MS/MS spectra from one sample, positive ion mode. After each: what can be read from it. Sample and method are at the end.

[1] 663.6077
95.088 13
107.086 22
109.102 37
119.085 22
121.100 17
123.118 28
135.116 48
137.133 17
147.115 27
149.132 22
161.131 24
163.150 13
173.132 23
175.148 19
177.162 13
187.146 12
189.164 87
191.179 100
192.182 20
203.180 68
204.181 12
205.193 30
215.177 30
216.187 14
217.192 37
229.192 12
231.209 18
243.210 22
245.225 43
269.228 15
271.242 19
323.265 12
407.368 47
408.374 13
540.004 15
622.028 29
Composition C46H79O2+; not identified further. (p = 0.92). Retention 8.5 min.
Peak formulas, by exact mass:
  408.374 C30H48+•
  407.368 C30H47+
  271.242 C20H31+
  245.225 C18H29+
  243.210 C18H27+
  216.187 C16H24+•
  203.180 C15H23+
  191.179 C14H23+
  189.164 C14H21+
  175.148 C13H19+
  173.132 C13H17+
  149.132 C11H17+
  137.133 C10H17+
  135.116 C10H15+
  119.085 C9H11+
  109.102 C8H13+
  107.086 C8H11+

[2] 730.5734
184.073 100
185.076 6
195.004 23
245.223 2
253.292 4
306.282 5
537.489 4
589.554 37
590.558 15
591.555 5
Composition C41H81NO7P+; not identified further. (p = 0.99). Retention 8.5 min.
Peak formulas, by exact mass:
  589.554 C39H73O3+
  537.489 C34H65O4+
  184.073 C5H15NO4P+

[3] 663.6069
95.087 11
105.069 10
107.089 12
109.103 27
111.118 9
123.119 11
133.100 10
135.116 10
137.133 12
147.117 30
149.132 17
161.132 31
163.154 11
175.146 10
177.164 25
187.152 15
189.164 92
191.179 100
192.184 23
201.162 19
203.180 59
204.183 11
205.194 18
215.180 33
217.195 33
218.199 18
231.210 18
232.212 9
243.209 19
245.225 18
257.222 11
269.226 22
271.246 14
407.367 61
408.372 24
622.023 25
Composition C46H79O2+; not identified further. (p = 0.92). Retention 8.4 min.
Peak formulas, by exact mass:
  407.367 C30H47+
  269.226 C20H29+
  245.225 C18H29+
  243.209 C18H27+
  231.210 C17H27+
  217.195 C16H25+
  215.180 C16H23+
  205.194 C15H25+
  191.179 C14H23+
  189.164 C14H21+
  177.164 C13H21+
  161.132 C12H17+
  149.132 C11H17+
  147.117 C11H15+
  135.116 C10H15+
  105.069 C8H9+

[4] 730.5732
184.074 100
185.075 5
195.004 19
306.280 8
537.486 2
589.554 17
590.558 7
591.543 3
Composition C41H81NO7P+; not identified further. Class: Glycerophospholipids. (p = 0.99). Retention 8.1 min.
Peak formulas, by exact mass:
  589.554 C39H73O3+
  306.280 C20H36NO+
  195.004 C5H8O6P+
  184.074 C5H15NO4P+

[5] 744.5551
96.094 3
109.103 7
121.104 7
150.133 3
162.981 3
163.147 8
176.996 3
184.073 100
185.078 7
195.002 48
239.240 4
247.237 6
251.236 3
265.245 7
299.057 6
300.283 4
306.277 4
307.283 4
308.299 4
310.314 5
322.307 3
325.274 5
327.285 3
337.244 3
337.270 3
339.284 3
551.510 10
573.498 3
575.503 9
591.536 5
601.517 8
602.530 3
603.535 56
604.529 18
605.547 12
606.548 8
Composition C41H79NO8P+; not identified further. (p = 0.94). Retention 8.1 min.
Peak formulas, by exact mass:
  605.547 C39H73O4+
  604.529 C38H70NO4+
  603.535 C39H71O4+
  601.517 C39H69O4+
  591.536 C38H71O4+
  575.503 C37H67O4+
  325.274 C20H37O3+
  184.073 C5H15NO4P+

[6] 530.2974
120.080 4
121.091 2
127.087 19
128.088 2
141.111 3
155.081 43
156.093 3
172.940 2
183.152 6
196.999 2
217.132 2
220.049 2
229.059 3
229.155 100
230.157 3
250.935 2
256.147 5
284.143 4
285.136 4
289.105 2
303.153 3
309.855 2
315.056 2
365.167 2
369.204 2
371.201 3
C27H40N5O6+; most likely C27H39N5O6 as [M+H]+. No structure assigned. (p = 0.95). Retention 3.5 min.
Structure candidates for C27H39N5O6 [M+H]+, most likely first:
  CCC(C)C(NC(=O)C1CCCN1C(=O)C(Cc1ccccc1)NC(=O)C1CCCN1C(=O)CN)C(=O)O 0.49
  CC(C)CC(NC(=O)C1CCCN1C(=O)C(Cc1ccccc1)NC(=O)C1CCCN1C(=O)CN)C(=O)O 0.21
  something else 0.30
Peak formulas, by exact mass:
  229.155 C11H21N2O3+
  155.081 C7H11N2O2+
  127.087 C6H11N2O+
  120.080 C8H10N+

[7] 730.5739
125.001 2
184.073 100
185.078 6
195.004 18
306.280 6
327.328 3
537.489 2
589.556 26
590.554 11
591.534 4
Composition C41H81NO7P+; not identified further. (p = 0.99). Retention 8.4 min.
Peak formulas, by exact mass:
  591.534 C38H71O4+
  589.556 C39H73O3+
  306.280 C20H36NO+
  184.073 C5H15NO4P+

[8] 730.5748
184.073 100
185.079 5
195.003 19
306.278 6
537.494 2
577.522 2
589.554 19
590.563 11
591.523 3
Composition C41H81NO7P+; not identified further. (p = 0.99). Retention 8.2 min.
Peak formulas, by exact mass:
  590.563 C35H77NO3P+
  589.554 C39H73O3+
  306.278 C20H36NO+
  184.073 C5H15NO4P+

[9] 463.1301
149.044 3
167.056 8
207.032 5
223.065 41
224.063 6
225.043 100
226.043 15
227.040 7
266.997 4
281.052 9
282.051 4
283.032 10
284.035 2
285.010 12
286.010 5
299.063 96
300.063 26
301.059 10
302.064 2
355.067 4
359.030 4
Composition C23H22F3N2O3S+; not identified further. (p = 0.92). Retention 7.2 min.
Peak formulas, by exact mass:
  223.065 C11H10FNO3+•

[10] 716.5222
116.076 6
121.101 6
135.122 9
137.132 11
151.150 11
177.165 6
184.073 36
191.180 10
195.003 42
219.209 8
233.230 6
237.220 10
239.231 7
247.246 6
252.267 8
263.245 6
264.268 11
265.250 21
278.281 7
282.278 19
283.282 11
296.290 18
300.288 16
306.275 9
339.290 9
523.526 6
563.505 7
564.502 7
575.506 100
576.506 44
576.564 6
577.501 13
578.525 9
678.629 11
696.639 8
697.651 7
Composition C39H75NO8P+; not identified further. (p = 1.00). Retention 8.0 min.
Peak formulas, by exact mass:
  563.505 C36H67O4+
  523.526 C38H67+
  339.290 C21H39O3+
  300.288 C18H38NO2+
  282.278 C18H36NO+
  264.268 C18H34N+
  237.220 C16H29O+
  191.180 C14H23+
  184.073 C5H15NO4P+
  137.132 C10H17+
  121.101 C9H13+

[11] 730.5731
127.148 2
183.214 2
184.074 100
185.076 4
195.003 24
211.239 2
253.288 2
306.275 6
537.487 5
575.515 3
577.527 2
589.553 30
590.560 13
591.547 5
Composition C41H81NO7P+; not identified further. (p = 0.99). Retention 8.3 min.
Peak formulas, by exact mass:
  591.547 C35H76O4P+
  590.560 C35H77NO3P+
  589.553 C39H73O3+
  537.487 C34H65O4+
  184.074 C5H15NO4P+

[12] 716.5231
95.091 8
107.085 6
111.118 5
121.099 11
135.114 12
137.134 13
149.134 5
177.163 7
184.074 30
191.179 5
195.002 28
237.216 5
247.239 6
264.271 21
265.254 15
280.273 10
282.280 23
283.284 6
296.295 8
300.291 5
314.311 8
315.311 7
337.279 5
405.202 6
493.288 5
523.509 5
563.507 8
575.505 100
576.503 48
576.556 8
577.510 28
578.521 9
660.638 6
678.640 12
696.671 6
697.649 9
Composition C39H75NO8P+; not identified further. Class: Glycerophospholipids. (p = 0.99). Retention 8.0 min.
Peak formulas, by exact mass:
  575.505 C37H67O4+
  523.509 C34H67O3+
  405.202 C19H34O7P+
  300.291 C18H38NO2+
  296.295 C19H38NO+
  282.280 C18H36NO+
  265.254 C18H33O+
  191.179 C14H23+
  184.074 C5H15NO4P+
  107.085 C8H11+

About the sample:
Acquired on: maXis
Method: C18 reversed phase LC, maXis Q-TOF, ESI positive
Run type: blank
Title: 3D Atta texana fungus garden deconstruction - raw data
Keywords: Atta texana, Fungus-growing Atta texana
